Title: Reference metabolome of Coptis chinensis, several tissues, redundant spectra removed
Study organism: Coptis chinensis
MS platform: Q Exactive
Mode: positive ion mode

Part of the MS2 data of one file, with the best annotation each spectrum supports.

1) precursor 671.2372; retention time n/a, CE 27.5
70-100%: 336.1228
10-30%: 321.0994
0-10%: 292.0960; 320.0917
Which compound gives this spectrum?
Ion formula C40H35N2O8+; adduct and structure open.
Fragment ions: 292.0960 C18H14NO3+; 320.0917 C19H14NO4+; 321.0994 C19H15NO4+•; 336.1228 C20H18NO4+

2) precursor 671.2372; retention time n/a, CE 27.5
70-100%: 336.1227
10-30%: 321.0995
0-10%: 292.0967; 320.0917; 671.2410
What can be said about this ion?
Ion formula C40H35N2O8+; adduct and structure open.
Fragment ions: 292.0967 C18H14NO3+; 320.0917 C19H14NO4+; 321.0995 C19H15NO4+•; 336.1227 C20H18NO4+; 671.2410 C40H35N2O8+ (precursor)

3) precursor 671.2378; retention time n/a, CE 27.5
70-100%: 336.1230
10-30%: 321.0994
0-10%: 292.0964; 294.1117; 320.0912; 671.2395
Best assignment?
Ion formula C40H35N2O8+; adduct and structure open.
Fragment ions: 292.0964 C18H14NO3+; 294.1117 C18H16NO3+; 320.0912 C19H14NO4+; 321.0994 C19H15NO4+•; 336.1230 C20H18NO4+; 671.2395 C40H35N2O8+ (precursor)

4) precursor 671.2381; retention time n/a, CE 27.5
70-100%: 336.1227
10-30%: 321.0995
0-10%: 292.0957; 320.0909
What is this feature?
Ion formula C40H35N2O8+; adduct and structure open.
Fragment ions: 320.0909 C19H14NO4+; 321.0995 C19H15NO4+•; 336.1227 C20H18NO4+

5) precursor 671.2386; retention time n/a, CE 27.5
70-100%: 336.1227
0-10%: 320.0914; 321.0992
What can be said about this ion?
Ion formula C40H35N2O8+; adduct and structure open.
Fragment ions: 320.0914 C19H14NO4+; 336.1227 C20H18NO4+

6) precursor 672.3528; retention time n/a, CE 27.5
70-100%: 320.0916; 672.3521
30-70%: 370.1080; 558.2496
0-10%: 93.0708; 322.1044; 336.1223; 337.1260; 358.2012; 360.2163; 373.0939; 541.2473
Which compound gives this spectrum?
Unassigned.

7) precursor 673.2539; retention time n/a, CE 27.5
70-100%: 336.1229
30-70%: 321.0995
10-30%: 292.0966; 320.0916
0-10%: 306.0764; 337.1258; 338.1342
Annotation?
Unknown.

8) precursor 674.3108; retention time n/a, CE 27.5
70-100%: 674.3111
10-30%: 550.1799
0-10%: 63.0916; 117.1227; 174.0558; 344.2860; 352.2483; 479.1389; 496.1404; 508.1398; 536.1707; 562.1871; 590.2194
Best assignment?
Unknown.

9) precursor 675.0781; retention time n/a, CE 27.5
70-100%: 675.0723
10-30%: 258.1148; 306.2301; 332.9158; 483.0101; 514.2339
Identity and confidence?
No annotation.

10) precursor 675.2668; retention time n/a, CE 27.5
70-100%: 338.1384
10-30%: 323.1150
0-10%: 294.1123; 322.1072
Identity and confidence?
Unassigned.

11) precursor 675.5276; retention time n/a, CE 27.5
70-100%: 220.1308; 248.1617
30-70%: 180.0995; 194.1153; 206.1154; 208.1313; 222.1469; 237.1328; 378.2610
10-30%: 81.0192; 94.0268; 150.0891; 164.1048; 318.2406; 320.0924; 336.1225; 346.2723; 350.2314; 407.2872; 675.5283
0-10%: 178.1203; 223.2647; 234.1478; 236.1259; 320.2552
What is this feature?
No confident match or formula.

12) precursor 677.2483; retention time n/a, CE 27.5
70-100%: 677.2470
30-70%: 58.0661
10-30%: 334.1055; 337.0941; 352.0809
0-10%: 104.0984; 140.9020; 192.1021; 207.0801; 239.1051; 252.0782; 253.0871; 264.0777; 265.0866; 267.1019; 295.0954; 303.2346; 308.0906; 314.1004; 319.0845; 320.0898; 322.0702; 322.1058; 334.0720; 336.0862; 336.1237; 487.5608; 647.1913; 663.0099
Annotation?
Not annotated.

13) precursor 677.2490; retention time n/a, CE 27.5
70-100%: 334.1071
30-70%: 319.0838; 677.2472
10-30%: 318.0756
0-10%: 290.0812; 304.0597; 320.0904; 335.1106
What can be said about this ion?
Unknown.

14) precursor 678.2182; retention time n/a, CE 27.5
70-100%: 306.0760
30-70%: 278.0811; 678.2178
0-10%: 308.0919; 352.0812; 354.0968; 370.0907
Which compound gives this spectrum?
Unknown.

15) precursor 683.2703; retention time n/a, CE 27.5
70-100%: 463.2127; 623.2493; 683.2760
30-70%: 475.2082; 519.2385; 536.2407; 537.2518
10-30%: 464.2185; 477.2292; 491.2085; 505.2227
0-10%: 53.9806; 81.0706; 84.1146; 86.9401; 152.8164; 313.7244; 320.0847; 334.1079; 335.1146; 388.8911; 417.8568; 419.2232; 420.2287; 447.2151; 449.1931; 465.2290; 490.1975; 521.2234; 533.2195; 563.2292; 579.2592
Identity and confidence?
Not annotated.

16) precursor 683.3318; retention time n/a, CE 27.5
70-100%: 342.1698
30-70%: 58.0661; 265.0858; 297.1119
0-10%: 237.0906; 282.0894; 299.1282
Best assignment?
Ion formula C40H47N2O8+; adduct and structure open.
Fragment ions: 58.0661 C3H8N+; 265.0858 C17H13O3+; 297.1119 C18H17O4+; 299.1282 C18H19O4+; 342.1698 C20H24NO4+

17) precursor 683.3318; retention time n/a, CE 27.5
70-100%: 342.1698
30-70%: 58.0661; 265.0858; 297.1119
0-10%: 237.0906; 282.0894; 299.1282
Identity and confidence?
Ion formula C40H47N2O8+; adduct and structure open.
Fragment ions: 58.0661 C3H8N+; 265.0858 C17H13O3+; 297.1119 C18H17O4+; 299.1282 C18H19O4+; 342.1698 C20H24NO4+

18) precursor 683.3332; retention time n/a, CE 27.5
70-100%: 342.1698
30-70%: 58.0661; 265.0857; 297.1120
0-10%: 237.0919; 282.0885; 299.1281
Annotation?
Ion formula C40H47N2O8+; adduct and structure open.
Fragment ions: 58.0661 C3H8N+; 265.0857 C17H13O3+; 297.1120 C18H17O4+; 299.1281 C18H19O4+; 342.1698 C20H24NO4+
